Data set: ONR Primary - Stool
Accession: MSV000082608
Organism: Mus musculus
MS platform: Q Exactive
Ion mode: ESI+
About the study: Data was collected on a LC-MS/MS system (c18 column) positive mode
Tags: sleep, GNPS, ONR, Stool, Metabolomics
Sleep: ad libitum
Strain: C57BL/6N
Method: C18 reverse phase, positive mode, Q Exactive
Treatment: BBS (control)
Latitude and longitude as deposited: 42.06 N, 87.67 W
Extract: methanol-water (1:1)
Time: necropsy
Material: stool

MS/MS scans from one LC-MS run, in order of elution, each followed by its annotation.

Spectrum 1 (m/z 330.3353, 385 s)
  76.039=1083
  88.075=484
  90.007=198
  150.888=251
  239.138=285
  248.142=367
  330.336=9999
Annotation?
The ion is C20H44NO2+. (p = 0.94)

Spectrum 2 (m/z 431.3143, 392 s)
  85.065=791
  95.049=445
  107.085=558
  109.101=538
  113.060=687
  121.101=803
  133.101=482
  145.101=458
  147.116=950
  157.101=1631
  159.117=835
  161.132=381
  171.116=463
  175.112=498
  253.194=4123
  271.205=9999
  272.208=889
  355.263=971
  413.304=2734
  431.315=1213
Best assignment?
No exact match. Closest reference: diosgenin, CC1CCC2(OC1)OC1CC3C4CC=C5CC(O)CCC5(C)C4CCC3(C)C1C2C ([M+H]+ 415.3207), shifted by +15.9949 (+O). Formula C27H42O4, [M+H]+. Probably an extra oxygen (hydroxylated or oxidized form); the site is not known. The scaffold is a hypothesis.
Peak assignments: 95.049: C6H7O+; 107.085: C8H11+; 109.101: C8H13+; 121.101: C9H13+; 133.101: C10H13+; 145.101: C11H13+; 147.116: C11H15+; 157.101: C12H13+; 159.117: C12H15+; 161.132: C12H17+; 171.116: C13H15+; 175.112: C12H15O+; 253.194: C19H25+; 271.205: C19H27O+; 431.315: precursor

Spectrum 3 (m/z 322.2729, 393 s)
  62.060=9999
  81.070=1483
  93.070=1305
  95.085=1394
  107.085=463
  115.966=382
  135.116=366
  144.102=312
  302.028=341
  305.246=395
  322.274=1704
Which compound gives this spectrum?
C20H36NO2+; most likely C20H35NO2 as [M+H]+. No structure assigned. Class: Organonitrogen compounds. (p = 0.96).
Peak assignments: 62.060: C2H8NO+; 81.070: C6H9+; 93.070: C7H9+; 95.085: C7H11+; 107.085: C8H11+; 322.274: precursor
